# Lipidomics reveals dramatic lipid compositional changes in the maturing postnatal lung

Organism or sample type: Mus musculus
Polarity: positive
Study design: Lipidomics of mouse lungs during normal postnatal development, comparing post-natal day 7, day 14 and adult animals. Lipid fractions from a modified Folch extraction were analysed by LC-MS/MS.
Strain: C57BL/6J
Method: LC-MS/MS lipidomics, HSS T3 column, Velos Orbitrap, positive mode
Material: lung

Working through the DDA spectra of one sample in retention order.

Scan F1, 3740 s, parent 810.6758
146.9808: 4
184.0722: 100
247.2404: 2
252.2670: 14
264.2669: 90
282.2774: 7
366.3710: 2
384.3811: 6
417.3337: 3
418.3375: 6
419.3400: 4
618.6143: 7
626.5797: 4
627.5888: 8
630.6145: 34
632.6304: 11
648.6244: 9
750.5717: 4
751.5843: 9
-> Head-group and chain ions give hexosylceramide: HexCer 18:1;O2/24:1, C48H91NO8, [M+H]+.
Peaks:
252.2670: C17H34N+
264.2669: C18H34N+
282.2774: C18H36NO+
384.3811: C24H50NO2+
618.6143: C41H80NO2+ (C7H12O6 lost)
627.5888: C39H79O5+ (C9H13NO3 lost)
630.6145: C42H80NO2+ (C6H12O6 lost)
632.6304: C42H82NO2+ (C6H10O6 lost)
648.6244: C42H82NO3+ (C6H10O5 lost)

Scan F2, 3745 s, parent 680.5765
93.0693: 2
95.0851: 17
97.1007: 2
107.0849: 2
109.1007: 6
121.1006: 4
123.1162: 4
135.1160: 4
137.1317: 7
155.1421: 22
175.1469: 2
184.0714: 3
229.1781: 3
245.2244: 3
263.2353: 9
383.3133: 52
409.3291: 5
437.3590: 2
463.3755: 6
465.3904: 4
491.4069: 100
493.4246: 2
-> triacylglycerol; TG 38:2; C41H74O6; [M+NH4]+. Only the total of carbons and double bonds is known.
Peaks:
95.0851: C7H11+
109.1007: C8H13+
123.1162: C9H15+
137.1317: C10H17+
155.1421: C10H19O+
263.2353: C18H31O+
383.3133: C23H43O4+
409.3291: C25H45O4+
463.3755: C29H51O4+
465.3904: C29H53O4+
491.4069: C31H55O4+ (C10H23NO2 lost)

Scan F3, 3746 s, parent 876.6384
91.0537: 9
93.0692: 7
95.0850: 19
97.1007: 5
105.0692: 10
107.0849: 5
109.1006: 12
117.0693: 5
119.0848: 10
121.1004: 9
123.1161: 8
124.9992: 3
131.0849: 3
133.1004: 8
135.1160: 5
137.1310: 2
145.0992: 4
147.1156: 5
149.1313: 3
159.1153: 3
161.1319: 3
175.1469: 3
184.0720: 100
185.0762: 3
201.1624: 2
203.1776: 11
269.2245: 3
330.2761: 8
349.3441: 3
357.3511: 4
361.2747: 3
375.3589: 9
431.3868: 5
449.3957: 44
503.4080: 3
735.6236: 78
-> The ion is C51H91NO8P+. Likely class: Glycerophospholipids.
Peaks:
91.0537: C7H7+
93.0692: C7H9+
95.0850: C7H11+
97.1007: C7H13+
105.0692: C8H9+
107.0849: C8H11+
109.1006: C8H13+
117.0693: C9H9+
119.0848: C9H11+
121.1004: C9H13+
123.1161: C9H15+
133.1004: C10H13+
135.1160: C10H15+
147.1156: C11H15+
184.0720: C5H15NO4P+
203.1776: C15H23+
330.2761: C22H36NO+
375.3589: C26H47O+
431.3868: C29H51O2+
449.3957: C29H53O3+
735.6236: C49H83O4+ (C2H8NO4P lost)

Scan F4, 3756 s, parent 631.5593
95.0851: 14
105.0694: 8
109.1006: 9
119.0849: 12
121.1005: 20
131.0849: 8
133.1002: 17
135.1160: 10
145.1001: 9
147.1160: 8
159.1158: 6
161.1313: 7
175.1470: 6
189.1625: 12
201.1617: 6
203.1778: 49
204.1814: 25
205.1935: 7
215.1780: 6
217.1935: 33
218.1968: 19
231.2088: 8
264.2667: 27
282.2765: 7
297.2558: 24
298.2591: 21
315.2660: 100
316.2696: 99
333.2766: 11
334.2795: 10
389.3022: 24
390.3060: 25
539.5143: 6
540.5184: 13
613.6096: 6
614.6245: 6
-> The ion is C41H75O4+.
Peaks:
95.0851: C7H11+
105.0694: C8H9+
109.1006: C8H13+
119.0849: C9H11+
121.1005: C9H13+
131.0849: C10H11+
133.1002: C10H13+
135.1160: C10H15+
145.1001: C11H13+
147.1160: C11H15+
159.1158: C12H15+
161.1313: C12H17+
175.1470: C13H19+
189.1625: C14H21+
201.1617: C15H21+
203.1778: C15H23+
205.1935: C15H25+
215.1780: C16H23+
217.1935: C16H25+
231.2088: C17H27+
297.2558: C22H33+
315.2660: C22H35O+
333.2766: C22H37O2+
389.3022: C25H41O3+
539.5143: C38H67O+ (C3H8O3 lost)

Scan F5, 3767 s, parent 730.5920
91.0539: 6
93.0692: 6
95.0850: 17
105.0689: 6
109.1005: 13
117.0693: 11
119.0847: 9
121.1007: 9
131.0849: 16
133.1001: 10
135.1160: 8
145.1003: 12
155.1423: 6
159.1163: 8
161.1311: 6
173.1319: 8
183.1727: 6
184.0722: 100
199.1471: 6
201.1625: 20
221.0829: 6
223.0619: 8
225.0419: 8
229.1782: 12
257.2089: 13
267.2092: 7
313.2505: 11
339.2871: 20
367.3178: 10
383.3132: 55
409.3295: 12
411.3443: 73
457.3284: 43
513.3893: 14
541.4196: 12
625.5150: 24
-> triacylglycerol; TG 42:5; C45H76O6; [M+NH4]+.
Peaks:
91.0539: C7H7+
93.0692: C7H9+
95.0850: C7H11+
105.0689: C8H9+
109.1005: C8H13+
117.0693: C9H9+
119.0847: C9H11+
121.1007: C9H13+
131.0849: C10H11+
133.1001: C10H13+
135.1160: C10H15+
145.1003: C11H13+
155.1423: C10H19O+
159.1163: C12H15+
161.1311: C12H17+
173.1319: C13H17+
183.1727: C12H23O+
199.1471: C15H19+
201.1625: C15H21+
229.1782: C13H25O3+
257.2089: C15H29O3+
267.2092: C20H27+
313.2505: C22H33O+
339.2871: C21H39O3+
367.3178: C23H43O3+
383.3132: C23H43O4+
409.3295: C25H45O4+
411.3443: C25H47O4+
457.3284: C29H45O4+
513.3893: C33H53O4+
541.4196: C35H57O4+ (C10H23NO2 lost)
625.5150: C41H69O4+ (C4H11NO2 lost)

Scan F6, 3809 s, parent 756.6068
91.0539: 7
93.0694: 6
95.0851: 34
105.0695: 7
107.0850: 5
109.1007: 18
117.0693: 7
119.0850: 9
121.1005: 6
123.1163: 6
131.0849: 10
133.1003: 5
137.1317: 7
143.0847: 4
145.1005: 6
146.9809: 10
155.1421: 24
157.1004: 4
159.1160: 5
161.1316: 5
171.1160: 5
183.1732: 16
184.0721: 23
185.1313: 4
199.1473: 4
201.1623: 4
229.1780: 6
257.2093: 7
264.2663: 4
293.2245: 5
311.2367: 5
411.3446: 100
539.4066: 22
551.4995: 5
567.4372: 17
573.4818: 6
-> Lipid: TG 44:6 (C47H78O6, [M+NH4]+). Only the total of carbons and double bonds is known.
Peaks:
91.0539: C7H7+
93.0694: C7H9+
95.0851: C7H11+
105.0695: C8H9+
107.0850: C8H11+
109.1007: C8H13+
117.0693: C9H9+
119.0850: C9H11+
121.1005: C9H13+
123.1163: C9H15+
131.0849: C10H11+
133.1003: C10H13+
137.1317: C10H17+
143.0847: C11H11+
145.1005: C11H13+
155.1421: C10H19O+
157.1004: C12H13+
159.1160: C12H15+
161.1316: C12H17+
171.1160: C13H15+
183.1732: C12H23O+
199.1473: C15H19+
201.1623: C15H21+
229.1780: C13H25O3+
257.2093: C15H29O3+
293.2245: C22H29+
311.2367: C22H31O+
411.3446: C25H47O4+
539.4066: C35H55O4+
551.4995: C35H67O4+
567.4372: C37H59O4+ (C10H23NO2 lost)
573.4818: C37H65O4+ (C10H17NO2 lost)

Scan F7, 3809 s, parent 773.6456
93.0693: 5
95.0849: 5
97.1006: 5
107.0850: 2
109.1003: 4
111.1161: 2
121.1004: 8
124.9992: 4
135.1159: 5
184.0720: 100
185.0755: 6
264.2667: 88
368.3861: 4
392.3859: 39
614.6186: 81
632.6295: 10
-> The ion is C44H90N2O6P+.
Peaks:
93.0693: C7H9+
95.0849: C7H11+
97.1006: C7H13+
121.1004: C9H13+
124.9992: C2H6O4P+
135.1159: C10H15+
184.0720: C5H15NO4P+
264.2667: C18H34N+
368.3861: C24H50NO+
392.3859: C26H50NO+
614.6186: C42H80NO+ (C2H10NO5P lost)
632.6295: C42H82NO2+ (C2H8NO4P lost)

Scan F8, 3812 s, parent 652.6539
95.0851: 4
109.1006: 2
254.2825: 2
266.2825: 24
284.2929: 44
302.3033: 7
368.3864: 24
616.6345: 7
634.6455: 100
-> Lipid Cer 42:0;O2 (C42H85NO3, [M+H]+), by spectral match.
Peaks:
95.0851: C7H11+
109.1006: C8H13+
254.2825: C17H36N+
266.2825: C18H36N+
284.2929: C18H38NO+
302.3033: C18H40NO2+
368.3864: C24H50NO+
616.6345: C42H82NO+ (2 H2O lost)
634.6455: C42H84NO2+ (H2O lost)

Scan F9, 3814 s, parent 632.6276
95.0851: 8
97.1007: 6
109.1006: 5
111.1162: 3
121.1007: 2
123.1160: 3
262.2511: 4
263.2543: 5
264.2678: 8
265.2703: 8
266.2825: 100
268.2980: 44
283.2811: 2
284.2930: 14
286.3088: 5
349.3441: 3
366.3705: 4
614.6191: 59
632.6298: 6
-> The ion is C42H82NO2+.
Peaks:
95.0851: C7H11+
97.1007: C7H13+
109.1006: C8H13+
262.2511: C18H32N+
264.2678: C18H34N+
266.2825: C18H36N+
268.2980: C18H38N+
284.2930: C18H38NO+
286.3088: C18H40NO+
614.6191: C42H80NO+ (H2O lost)
632.6298: C42H82NO2+ (precursor)

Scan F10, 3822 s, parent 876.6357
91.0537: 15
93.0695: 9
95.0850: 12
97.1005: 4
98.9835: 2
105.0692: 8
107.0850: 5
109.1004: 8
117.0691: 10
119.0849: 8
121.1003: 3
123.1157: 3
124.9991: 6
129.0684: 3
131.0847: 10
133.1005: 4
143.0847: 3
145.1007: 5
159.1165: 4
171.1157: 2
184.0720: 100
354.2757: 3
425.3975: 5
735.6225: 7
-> The ion is C51H91NO8P+.
Peaks:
91.0537: C7H7+
93.0695: C7H9+
95.0850: C7H11+
105.0692: C8H9+
107.0850: C8H11+
109.1004: C8H13+
117.0691: C9H9+
119.0849: C9H11+
124.9991: C2H6O4P+
131.0847: C10H11+
133.1005: C10H13+
145.1007: C11H13+
184.0720: C5H15NO4P+
425.3975: C27H53O3+

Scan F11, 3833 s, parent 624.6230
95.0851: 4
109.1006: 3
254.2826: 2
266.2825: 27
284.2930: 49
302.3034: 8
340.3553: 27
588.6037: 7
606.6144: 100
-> [M+H]+ of Cer 40:0;O2, C40H81NO3; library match, given at the level the spectrum supports.
Peaks:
95.0851: C7H11+
109.1006: C8H13+
254.2826: C17H36N+
266.2825: C18H36N+
284.2930: C18H38NO+
302.3034: C18H40NO2+
340.3553: C22H46NO+
588.6037: C40H78NO+ (2 H2O lost)
606.6144: C40H80NO2+ (H2O lost)

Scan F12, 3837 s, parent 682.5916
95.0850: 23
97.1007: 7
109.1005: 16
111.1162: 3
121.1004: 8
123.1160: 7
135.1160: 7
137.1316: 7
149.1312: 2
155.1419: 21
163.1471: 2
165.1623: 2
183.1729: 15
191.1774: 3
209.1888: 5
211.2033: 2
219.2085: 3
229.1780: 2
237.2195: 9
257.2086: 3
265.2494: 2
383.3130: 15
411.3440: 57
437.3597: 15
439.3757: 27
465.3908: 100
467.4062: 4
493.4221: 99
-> [M+NH4]+ of TG 38:1, C41H76O6 (rule-based lipid annotation). Only the total of carbons and double bonds is known.
Peaks:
95.0850: C7H11+
97.1007: C7H13+
109.1005: C8H13+
121.1004: C9H13+
123.1160: C9H15+
135.1160: C10H15+
137.1316: C10H17+
155.1419: C10H19O+
183.1729: C12H23O+
209.1888: C14H25O+
237.2195: C16H29O+
383.3130: C23H43O4+
411.3440: C25H47O4+
437.3597: C27H49O4+
439.3757: C27H51O4+
465.3908: C29H53O4+
467.4062: C29H55O4+
493.4221: C31H57O4+ (C10H23NO2 lost)

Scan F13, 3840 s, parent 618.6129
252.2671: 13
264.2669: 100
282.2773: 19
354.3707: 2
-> [M+H-H2O]+ of Cer 18:1;O2/23:0, C41H81NO3 (rule-based lipid annotation). Double-bond positions are not determined.
Peaks:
252.2671: C17H34N+
264.2669: C18H34N+
282.2773: C18H36NO+

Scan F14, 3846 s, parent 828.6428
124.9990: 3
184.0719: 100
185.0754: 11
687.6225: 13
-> The ion is C47H91NO8P+. Likely class: Glycerophospholipids.
Peaks:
184.0719: C5H15NO4P+
687.6225: C45H83O4+ (C2H8NO4P lost)

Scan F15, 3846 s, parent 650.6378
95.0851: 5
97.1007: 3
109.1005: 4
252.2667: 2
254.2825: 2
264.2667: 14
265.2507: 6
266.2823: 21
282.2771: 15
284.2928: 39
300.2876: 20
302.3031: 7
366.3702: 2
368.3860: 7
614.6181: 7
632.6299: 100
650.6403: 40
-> The ion is C42H84NO3+.
Peaks:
95.0851: C7H11+
264.2667: C18H34N+
265.2507: C18H33O+
266.2823: C18H36N+
282.2771: C18H36NO+
284.2928: C18H38NO+
300.2876: C18H38NO2+
302.3031: C18H40NO2+
368.3860: C24H50NO+
614.6181: C42H80NO+ (2 H2O lost)
632.6299: C42H82NO2+ (H2O lost)
650.6403: C42H84NO3+ (precursor)

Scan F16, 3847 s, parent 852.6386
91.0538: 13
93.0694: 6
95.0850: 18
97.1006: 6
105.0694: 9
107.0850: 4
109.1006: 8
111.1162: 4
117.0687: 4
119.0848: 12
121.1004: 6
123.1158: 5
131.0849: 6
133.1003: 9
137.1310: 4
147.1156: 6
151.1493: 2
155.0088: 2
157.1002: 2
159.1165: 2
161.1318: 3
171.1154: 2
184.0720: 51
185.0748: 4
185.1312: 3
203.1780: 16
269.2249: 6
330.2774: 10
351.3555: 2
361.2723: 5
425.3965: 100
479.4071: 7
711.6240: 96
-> The ion is C49H91NO8P+.
Peaks:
91.0538: C7H7+
93.0694: C7H9+
95.0850: C7H11+
97.1006: C7H13+
105.0694: C8H9+
107.0850: C8H11+
109.1006: C8H13+
111.1162: C8H15+
117.0687: C9H9+
119.0848: C9H11+
121.1004: C9H13+
123.1158: C9H15+
131.0849: C10H11+
133.1003: C10H13+
147.1156: C11H15+
184.0720: C5H15NO4P+
203.1780: C15H23+
269.2249: C20H29+
330.2774: C22H36NO+
361.2723: C23H37O3+
425.3965: C27H53O3+
479.4071: C30H55O4+
711.6240: C47H83O4+ (C2H8NO4P lost)

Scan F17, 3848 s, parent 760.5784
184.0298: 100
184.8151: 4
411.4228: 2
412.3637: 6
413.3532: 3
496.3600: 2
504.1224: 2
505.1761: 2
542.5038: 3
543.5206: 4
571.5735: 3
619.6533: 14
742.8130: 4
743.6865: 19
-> The ion is C42H83NO8P+.

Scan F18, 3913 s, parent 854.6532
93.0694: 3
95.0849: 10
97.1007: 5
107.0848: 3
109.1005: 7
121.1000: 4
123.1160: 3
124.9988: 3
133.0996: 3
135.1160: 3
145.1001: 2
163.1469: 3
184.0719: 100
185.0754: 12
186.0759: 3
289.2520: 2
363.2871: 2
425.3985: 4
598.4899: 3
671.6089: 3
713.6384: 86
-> Level 4: C49H93NO8P+.
Peaks:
95.0849: C7H11+
97.1007: C7H13+
109.1005: C8H13+
121.1000: C9H13+
184.0719: C5H15NO4P+
713.6384: C47H85O4+ (C2H8NO4P lost)
